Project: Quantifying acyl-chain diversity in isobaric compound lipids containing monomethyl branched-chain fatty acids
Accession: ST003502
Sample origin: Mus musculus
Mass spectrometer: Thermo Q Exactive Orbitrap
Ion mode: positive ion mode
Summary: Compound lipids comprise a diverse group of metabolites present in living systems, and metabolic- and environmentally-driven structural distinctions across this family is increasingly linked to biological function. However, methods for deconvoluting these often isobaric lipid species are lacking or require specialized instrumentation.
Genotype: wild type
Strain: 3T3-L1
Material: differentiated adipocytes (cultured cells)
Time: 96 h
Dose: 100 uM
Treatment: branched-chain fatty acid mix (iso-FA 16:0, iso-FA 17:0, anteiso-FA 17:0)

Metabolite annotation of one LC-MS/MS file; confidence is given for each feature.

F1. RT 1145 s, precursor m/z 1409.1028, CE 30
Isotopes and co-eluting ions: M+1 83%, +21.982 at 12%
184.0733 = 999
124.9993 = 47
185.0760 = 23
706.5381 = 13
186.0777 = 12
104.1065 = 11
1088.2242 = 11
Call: Unassigned.

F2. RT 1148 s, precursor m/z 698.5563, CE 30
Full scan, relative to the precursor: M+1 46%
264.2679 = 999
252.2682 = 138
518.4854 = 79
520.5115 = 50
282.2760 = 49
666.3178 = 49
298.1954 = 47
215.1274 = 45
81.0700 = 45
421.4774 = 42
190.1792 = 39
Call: [M+H]+ of HexCer 18:1;O2/16:1, C40H75NO8 (rule-based lipid annotation). Double-bond positions are not determined.
Annotated peaks: 264.2679 C18H34N+ | 252.2682 C17H34N+ | 215.1274 C11H19O4+ | 81.0700 C6H9+

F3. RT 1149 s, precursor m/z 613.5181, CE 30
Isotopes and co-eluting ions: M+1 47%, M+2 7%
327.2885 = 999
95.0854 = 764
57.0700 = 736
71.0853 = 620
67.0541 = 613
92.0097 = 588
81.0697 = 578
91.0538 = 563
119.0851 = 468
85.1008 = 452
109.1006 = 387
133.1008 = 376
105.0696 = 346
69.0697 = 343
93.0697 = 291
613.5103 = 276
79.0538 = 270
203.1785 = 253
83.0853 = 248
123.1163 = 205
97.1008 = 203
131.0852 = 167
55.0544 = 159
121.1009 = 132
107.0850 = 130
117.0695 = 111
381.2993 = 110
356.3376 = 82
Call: The ion is C40H69O4+. Likely class: Glycerolipids.
Annotated peaks: 613.5103 C40H69O4+ (precursor) | 381.2993 C23H41O4+ | 327.2885 C20H39O3+ | 203.1785 C15H23+ | 133.1008 C10H13+ | 131.0852 C10H11+ | 123.1163 C9H15+ | 121.1009 C9H13+ | 119.0851 C9H11+ | 117.0695 C9H9+ | 109.1006 C8H13+ | 107.0850 C8H11+ | 105.0696 C8H9+ | 97.1008 C7H13+ | 95.0854 C7H11+ | 93.0697 C7H9+ | 91.0538 C7H7+ | 85.1008 C6H13+ | 83.0853 C6H11+ | 81.0697 C6H9+ | 79.0538 C6H7+ | 71.0853 C5H11+ | 69.0697 C5H9+ | 67.0541 C5H7+ | 57.0700 C4H9+ | 55.0544 C4H7+

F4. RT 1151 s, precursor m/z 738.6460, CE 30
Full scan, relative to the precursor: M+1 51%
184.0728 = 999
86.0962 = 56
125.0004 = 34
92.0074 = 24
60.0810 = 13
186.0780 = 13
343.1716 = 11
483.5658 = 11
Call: Unassigned.

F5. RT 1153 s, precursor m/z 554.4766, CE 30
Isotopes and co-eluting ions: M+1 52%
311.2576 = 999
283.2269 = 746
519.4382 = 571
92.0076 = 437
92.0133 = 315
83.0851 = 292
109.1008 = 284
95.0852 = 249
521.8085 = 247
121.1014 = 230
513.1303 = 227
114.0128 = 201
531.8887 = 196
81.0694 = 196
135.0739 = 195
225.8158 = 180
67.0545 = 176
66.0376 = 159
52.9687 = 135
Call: The ion is C33H64NO5+. Likely class: Glycerolipids.
Annotated peaks: 519.4382 C33H59O4+ (loss of H2O + NH3) | 311.2576 C19H35O3+ | 283.2269 C17H31O3+ | 121.1014 C9H13+ | 109.1008 C8H13+ | 95.0852 C7H11+ | 83.0851 C6H11+ | 81.0694 C6H9+ | 67.0545 C5H7+

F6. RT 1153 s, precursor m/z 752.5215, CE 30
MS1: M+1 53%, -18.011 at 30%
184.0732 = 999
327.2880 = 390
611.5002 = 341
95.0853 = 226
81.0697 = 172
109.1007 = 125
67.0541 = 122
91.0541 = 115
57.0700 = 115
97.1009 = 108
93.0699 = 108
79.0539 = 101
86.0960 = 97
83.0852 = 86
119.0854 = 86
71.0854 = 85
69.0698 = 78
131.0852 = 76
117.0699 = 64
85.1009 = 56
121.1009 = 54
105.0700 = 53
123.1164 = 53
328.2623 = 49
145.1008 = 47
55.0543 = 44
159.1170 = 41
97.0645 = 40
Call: The ion is C42H75NO8P+. Likely class: Glycerophospholipids.
Annotated peaks: 328.2623 C22H34NO+ | 327.2880 C20H39O3+ | 184.0732 C5H15NO4P+ | 159.1170 C12H15+ | 145.1008 C11H13+ | 131.0852 C10H11+ | 123.1164 C9H15+ | 121.1009 C9H13+ | 119.0854 C9H11+ | 117.0699 C9H9+ | 109.1007 C8H13+ | 105.0700 C8H9+ | 97.1009 C7H13+ | 97.0645 C6H9O+ | 95.0853 C7H11+ | 93.0699 C7H9+ | 91.0541 C7H7+ | 86.0960 C5H12N+ | 85.1009 C6H13+ | 83.0852 C6H11+ | 81.0697 C6H9+ | 79.0539 C6H7+ | 71.0854 C5H11+ | 69.0698 C5H9+ | 67.0541 C5H7+ | 57.0700 C4H9+ | 55.0543 C4H7+

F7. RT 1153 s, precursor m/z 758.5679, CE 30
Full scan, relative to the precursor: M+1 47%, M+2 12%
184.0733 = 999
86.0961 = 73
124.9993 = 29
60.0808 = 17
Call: [M+H]+ of PC 34:2, C42H80NO8P.
Annotated peaks: 184.0733 C5H15NO4P+ | 86.0961 C5H12N+

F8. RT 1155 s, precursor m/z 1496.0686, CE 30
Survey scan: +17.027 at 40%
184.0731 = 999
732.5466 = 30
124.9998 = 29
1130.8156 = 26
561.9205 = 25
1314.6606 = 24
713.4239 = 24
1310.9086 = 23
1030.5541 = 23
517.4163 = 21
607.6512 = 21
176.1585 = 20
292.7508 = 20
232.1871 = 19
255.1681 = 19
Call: Unassigned.

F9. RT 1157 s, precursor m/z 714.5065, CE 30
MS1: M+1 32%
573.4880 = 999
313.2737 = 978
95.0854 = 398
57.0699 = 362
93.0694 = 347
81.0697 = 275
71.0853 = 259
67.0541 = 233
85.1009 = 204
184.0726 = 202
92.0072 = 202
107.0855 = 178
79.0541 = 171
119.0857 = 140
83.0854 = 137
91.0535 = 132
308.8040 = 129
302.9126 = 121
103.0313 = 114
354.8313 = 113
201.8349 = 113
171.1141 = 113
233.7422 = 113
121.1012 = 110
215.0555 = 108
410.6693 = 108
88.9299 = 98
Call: The ion is C39H73NO8P+. Likely class: Glycerophospholipids.
Annotated peaks: 573.4880 C37H65O4+ (loss of C2H8NO4P) | 313.2737 C19H37O3+ | 184.0726 C5H15NO4P+ | 121.1012 C9H13+ | 119.0857 C9H11+ | 107.0855 C8H11+ | 95.0854 C7H11+ | 93.0694 C7H9+ | 91.0535 C7H7+ | 85.1009 C6H13+ | 83.0854 C6H11+ | 81.0697 C6H9+ | 79.0541 C6H7+ | 71.0853 C5H11+ | 67.0541 C5H7+ | 57.0699 C4H9+

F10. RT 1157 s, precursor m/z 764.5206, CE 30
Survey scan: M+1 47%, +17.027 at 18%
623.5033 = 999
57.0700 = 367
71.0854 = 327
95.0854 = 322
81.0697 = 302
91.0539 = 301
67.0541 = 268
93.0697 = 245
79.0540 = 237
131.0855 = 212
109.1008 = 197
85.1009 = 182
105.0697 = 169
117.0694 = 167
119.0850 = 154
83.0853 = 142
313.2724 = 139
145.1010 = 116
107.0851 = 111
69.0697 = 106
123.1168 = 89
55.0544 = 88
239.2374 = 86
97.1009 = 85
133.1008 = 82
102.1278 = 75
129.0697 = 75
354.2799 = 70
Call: The ion is C43H75NO8P+. Likely class: Glycerophospholipids.
Annotated peaks: 623.5033 C41H67O4+ (loss of C2H8NO4P) | 313.2724 C19H37O3+ | 145.1010 C11H13+ | 133.1008 C10H13+ | 131.0855 C10H11+ | 129.0697 C10H9+ | 123.1168 C9H15+ | 119.0850 C9H11+ | 117.0694 C9H9+ | 109.1008 C8H13+ | 107.0851 C8H11+ | 105.0697 C8H9+ | 102.1278 C6H16N+ | 97.1009 C7H13+ | 95.0854 C7H11+ | 93.0697 C7H9+ | 91.0539 C7H7+ | 85.1009 C6H13+ | 83.0853 C6H11+ | 81.0697 C6H9+ | 79.0540 C6H7+ | 71.0854 C5H11+ | 69.0697 C5H9+ | 67.0541 C5H7+ | 57.0700 C4H9+ | 55.0544 C4H7+

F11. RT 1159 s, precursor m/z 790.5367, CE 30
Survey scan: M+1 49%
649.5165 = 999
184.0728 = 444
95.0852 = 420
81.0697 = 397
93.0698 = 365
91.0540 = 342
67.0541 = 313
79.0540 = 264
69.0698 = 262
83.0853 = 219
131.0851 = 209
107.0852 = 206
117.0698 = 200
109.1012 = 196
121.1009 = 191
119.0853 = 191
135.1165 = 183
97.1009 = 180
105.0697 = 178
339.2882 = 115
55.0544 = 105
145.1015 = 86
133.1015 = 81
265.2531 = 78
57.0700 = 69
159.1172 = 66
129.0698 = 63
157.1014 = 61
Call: The ion is C45H77NO8P+. Likely class: Glycerophospholipids.
Annotated peaks: 649.5165 C43H69O4+ (loss of C2H8NO4P) | 339.2882 C21H39O3+ | 184.0728 C5H15NO4P+ | 159.1172 C12H15+ | 157.1014 C12H13+ | 145.1015 C11H13+ | 135.1165 C10H15+ | 133.1015 C10H13+ | 131.0851 C10H11+ | 129.0698 C10H9+ | 121.1009 C9H13+ | 119.0853 C9H11+ | 117.0698 C9H9+ | 109.1012 C8H13+ | 107.0852 C8H11+ | 105.0697 C8H9+ | 97.1009 C7H13+ | 95.0852 C7H11+ | 93.0698 C7H9+ | 91.0540 C7H7+ | 83.0853 C6H11+ | 81.0697 C6H9+ | 79.0540 C6H7+ | 69.0698 C5H9+ | 67.0541 C5H7+ | 57.0700 C4H9+ | 55.0544 C4H7+

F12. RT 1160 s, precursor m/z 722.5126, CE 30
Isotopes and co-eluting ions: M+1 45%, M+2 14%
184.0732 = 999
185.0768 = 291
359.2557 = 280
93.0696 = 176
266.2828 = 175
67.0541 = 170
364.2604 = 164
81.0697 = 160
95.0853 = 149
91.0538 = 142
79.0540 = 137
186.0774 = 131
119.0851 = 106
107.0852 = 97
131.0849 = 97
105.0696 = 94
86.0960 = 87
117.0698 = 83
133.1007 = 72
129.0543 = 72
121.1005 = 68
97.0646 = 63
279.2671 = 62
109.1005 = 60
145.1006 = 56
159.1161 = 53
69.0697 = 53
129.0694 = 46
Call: The ion is C41H73NO7P+. Likely class: Glycerophospholipids.
Annotated peaks: 364.2604 C18H39NO4P+ | 279.2671 C19H35O+ | 266.2828 C18H36N+ | 184.0732 C5H15NO4P+ | 159.1161 C12H15+ | 145.1006 C11H13+ | 133.1007 C10H13+ | 131.0849 C10H11+ | 129.0694 C10H9+ | 129.0543 C6H9O3+ | 121.1005 C9H13+ | 119.0851 C9H11+ | 117.0698 C9H9+ | 109.1005 C8H13+ | 107.0852 C8H11+ | 105.0696 C8H9+ | 97.0646 C6H9O+ | 95.0853 C7H11+ | 93.0696 C7H9+ | 91.0538 C7H7+ | 86.0960 C5H12N+ | 81.0697 C6H9+ | 79.0540 C6H7+ | 69.0697 C5H9+ | 67.0541 C5H7+

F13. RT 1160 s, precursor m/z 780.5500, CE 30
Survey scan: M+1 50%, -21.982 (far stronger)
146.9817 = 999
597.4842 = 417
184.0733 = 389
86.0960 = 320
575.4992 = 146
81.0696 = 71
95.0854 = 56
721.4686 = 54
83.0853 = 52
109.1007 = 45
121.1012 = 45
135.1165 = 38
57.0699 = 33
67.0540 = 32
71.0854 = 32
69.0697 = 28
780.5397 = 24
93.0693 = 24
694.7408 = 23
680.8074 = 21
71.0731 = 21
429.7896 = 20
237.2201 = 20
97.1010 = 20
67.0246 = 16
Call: Likely formula C42H80NO8P ([M+Na]+, ion C42H80NNaO8P+). Likely class: Glycerophospholipids.
Annotated peaks: 575.4992 C35H68NaO4+ | 146.9817 C2H5NaO4P+ | 121.1012 C9H13+ | 109.1007 C8H13+ | 95.0854 C7H11+ | 86.0960 C5H12N+ | 83.0853 C6H11+ | 81.0696 C6H9+

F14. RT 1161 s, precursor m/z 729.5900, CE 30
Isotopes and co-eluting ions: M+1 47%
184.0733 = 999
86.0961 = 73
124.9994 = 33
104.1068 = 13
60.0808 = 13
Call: Level 3: SM 36:2;O2 | C41H81N2O6P | [M+H]+.
Annotated peaks: 184.0733 C5H15NO4P+ | 86.0961 C5H12N+

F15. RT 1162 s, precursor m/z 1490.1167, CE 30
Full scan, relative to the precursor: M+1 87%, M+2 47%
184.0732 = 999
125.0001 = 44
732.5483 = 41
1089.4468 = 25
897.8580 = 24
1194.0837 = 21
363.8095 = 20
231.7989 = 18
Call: Not annotated.

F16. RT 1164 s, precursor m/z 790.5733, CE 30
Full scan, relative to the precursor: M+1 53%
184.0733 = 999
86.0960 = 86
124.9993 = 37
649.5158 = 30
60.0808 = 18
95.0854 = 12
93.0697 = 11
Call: [M+H]+ of PC O-38:7, C46H80NO7P (rule-based lipid annotation). Sum composition; the individual chains are not resolved.
Annotated peaks: 184.0733 C5H15NO4P+ | 86.0960 C5H12N+

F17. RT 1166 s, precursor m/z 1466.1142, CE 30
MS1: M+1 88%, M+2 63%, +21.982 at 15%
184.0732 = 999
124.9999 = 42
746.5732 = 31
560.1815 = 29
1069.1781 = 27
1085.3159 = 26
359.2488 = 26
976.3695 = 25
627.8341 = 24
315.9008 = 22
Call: Unassigned.

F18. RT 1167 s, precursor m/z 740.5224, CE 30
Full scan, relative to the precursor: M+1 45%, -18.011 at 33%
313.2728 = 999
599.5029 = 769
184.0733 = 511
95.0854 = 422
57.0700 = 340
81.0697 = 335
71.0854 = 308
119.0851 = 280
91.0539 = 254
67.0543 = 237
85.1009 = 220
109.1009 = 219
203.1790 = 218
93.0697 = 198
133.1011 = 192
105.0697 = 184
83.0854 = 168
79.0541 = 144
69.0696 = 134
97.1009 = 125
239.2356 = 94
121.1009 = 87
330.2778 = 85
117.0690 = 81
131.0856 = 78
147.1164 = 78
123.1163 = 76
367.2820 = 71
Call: The ion is C41H75NO8P+. Likely class: Glycerophospholipids.
Annotated peaks: 599.5029 C39H67O4+ (loss of C2H8NO4P) | 367.2820 C22H39O4+ | 330.2778 C22H36NO+ | 313.2728 C19H37O3+ | 239.2356 C16H31O+ | 203.1790 C15H23+ | 184.0733 C5H15NO4P+ | 147.1164 C11H15+ | 133.1011 C10H13+ | 131.0856 C10H11+ | 123.1163 C9H15+ | 121.1009 C9H13+ | 119.0851 C9H11+ | 117.0690 C9H9+ | 109.1009 C8H13+ | 105.0697 C8H9+ | 97.1009 C7H13+ | 95.0854 C7H11+ | 93.0697 C7H9+ | 91.0539 C7H7+ | 85.1009 C6H13+ | 83.0854 C6H11+ | 81.0697 C6H9+ | 79.0541 C6H7+ | 71.0854 C5H11+ | 69.0696 C5H9+ | 67.0543 C5H7+ | 57.0700 C4H9+

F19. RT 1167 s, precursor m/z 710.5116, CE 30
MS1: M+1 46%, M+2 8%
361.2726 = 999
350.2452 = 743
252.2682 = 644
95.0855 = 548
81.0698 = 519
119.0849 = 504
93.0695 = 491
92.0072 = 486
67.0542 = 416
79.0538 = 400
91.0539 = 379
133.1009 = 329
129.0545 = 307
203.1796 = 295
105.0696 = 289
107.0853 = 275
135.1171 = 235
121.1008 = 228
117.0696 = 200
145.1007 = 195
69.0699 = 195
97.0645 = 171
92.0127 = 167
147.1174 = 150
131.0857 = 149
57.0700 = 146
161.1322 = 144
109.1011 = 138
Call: The ion is C40H73NO7P+. Likely class: Glycerophospholipids.
Annotated peaks: 361.2726 C23H37O3+ | 350.2452 C17H37NO4P+ | 252.2682 C17H34N+ | 203.1796 C15H23+ | 161.1322 C12H17+ | 147.1174 C11H15+ | 145.1007 C11H13+ | 135.1171 C10H15+ | 133.1009 C10H13+ | 131.0857 C10H11+ | 129.0545 C6H9O3+ | 121.1008 C9H13+ | 119.0849 C9H11+ | 117.0696 C9H9+ | 109.1011 C8H13+ | 107.0853 C8H11+ | 105.0696 C8H9+ | 97.0645 C6H9O+ | 95.0855 C7H11+ | 93.0695 C7H9+ | 91.0539 C7H7+ | 81.0698 C6H9+ | 79.0538 C6H7+ | 69.0699 C5H9+ | 67.0542 C5H7+ | 57.0700 C4H9+

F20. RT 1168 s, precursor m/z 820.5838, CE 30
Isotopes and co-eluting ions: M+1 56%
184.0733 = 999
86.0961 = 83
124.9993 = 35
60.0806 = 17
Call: Likely formula C47H82NO8P ([M+H]+, ion C47H83NO8P+). Likely class: Glycerophospholipids.
Annotated peaks: 184.0733 C5H15NO4P+ | 86.0961 C5H12N+

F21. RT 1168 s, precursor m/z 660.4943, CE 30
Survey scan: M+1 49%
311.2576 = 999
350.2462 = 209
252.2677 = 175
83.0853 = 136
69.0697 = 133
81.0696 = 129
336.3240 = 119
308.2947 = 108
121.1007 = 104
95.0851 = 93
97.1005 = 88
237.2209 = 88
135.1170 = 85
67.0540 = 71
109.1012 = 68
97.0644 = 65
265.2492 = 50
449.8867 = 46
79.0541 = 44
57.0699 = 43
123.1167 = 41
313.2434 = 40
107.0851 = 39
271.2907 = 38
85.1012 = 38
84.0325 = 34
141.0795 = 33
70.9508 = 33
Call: The ion is C36H71NO7P+. Likely class: Glycerophospholipids.
Annotated peaks: 350.2462 C24H32NO+ | 336.3240 C22H42NO+ | 311.2576 C19H35O3+ | 308.2947 C20H38NO+ | 252.2677 C17H34N+ | 237.2209 C16H29O+ | 135.1170 C10H15+ | 123.1167 C9H15+ | 121.1007 C9H13+ | 109.1012 C8H13+ | 97.1005 C7H13+ | 97.0644 C6H9O+ | 95.0851 C7H11+ | 83.0853 C6H11+ | 81.0696 C6H9+ | 79.0541 C6H7+ | 69.0697 C5H9+ | 67.0540 C5H7+ | 57.0699 C4H9+

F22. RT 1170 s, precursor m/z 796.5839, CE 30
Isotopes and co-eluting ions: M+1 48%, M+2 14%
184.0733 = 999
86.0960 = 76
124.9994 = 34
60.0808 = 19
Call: Tentative composition C45H83NO8P+.
Annotated peaks: 184.0733 C5H15NO4P+ | 86.0960 C5H12N+
